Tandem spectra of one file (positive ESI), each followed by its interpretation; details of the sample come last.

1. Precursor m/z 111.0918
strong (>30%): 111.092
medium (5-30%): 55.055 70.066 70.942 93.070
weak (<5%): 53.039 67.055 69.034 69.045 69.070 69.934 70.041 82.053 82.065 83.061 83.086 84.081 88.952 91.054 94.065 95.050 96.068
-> Ion formula C6H11N2+; adduct and structure open. (p = 0.99). Retention 174 s.
Annotated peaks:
  m/z 53.039 C4H5+ loss of C2H6N2
  m/z 55.055 C4H7+ loss of C2H4N2
  m/z 67.055 C5H7+ loss of CH4N2
  m/z 69.045 C3H5N2+ loss of C3H6
  m/z 69.070 C5H9+ loss of CH2N2
  m/z 70.066 C4H8N+ loss of C2H3N
  m/z 82.065 C5H8N+ loss of CH3N
  m/z 83.061 C4H7N2+ loss of C2H4
  m/z 84.081 C5H10N+ loss of HCN
  m/z 94.065 C6H8N+ loss of NH3
  m/z 111.092 precursor

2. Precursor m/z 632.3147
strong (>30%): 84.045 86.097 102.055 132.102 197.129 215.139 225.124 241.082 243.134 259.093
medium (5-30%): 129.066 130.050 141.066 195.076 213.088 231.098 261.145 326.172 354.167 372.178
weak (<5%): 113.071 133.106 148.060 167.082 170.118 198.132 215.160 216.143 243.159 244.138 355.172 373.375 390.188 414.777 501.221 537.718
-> Likely formula C27H45N5O12 ([M+H]+, ion C27H46N5O12+). Class: Carboxylic acids and derivatives. (p = 0.98). Retention 168 s.
Annotated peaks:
  m/z 84.045 C4H6NO+
  m/z 86.097 C5H12N+
  m/z 102.055 C4H8NO2+
  m/z 129.066 C5H9N2O2+
  m/z 130.050 C5H8NO3+
  m/z 132.102 C6H14NO2+
  m/z 141.066 C6H9N2O2+
  m/z 195.076 C9H11N2O3+
  m/z 197.129 C10H17N2O2+
  m/z 213.088 C9H13N2O4+
  m/z 215.139 C10H19N2O3+
  m/z 225.124 C11H17N2O3+
  m/z 231.098 C9H15N2O5+
  m/z 241.082 C10H13N2O5+
  m/z 243.134 C11H19N2O4+
  m/z 259.093 C10H15N2O6+
  m/z 261.145 C11H21N2O5+
  m/z 326.172 C15H24N3O5+
  m/z 354.167 C16H24N3O6+
  m/z 372.178 C16H26N3O7+

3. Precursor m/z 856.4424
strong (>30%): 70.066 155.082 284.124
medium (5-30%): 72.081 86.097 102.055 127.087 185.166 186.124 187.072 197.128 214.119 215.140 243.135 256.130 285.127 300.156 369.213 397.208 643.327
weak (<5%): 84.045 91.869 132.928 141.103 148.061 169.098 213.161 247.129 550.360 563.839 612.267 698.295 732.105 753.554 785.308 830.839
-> Likely formula C37H61N9O14 ([M+H]+, ion C37H62N9O14+). (p = 0.97). Retention 162 s.
Annotated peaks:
  m/z 70.066 C4H8N+
  m/z 72.081 C4H10N+
  m/z 86.097 C5H12N+
  m/z 102.055 C4H8NO2+
  m/z 127.087 C6H11N2O+
  m/z 141.103 C7H13N2O+
  m/z 155.082 C7H11N2O2+
  m/z 185.166 C10H21N2O+
  m/z 186.124 C8H16N3O2+
  m/z 187.072 C7H11N2O4+
  m/z 197.128 C10H17N2O2+
  m/z 214.119 C9H16N3O3+
  m/z 215.140 C10H19N2O3+
  m/z 247.129 C10H19N2O5+
  m/z 284.124 C12H18N3O5+
  m/z 300.156 C13H22N3O5+
  m/z 369.213 C16H33O9+
  m/z 643.327 C23H47N8O13+

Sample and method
Source: Pseudomonas psychrophila
MS platform: Q Exactive
Preparation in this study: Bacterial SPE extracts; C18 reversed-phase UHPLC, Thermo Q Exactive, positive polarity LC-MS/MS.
This injection: method: C18 RP, positive, Q Exactive; treatment: 3 mM iron added; dose: 3 mM
Title: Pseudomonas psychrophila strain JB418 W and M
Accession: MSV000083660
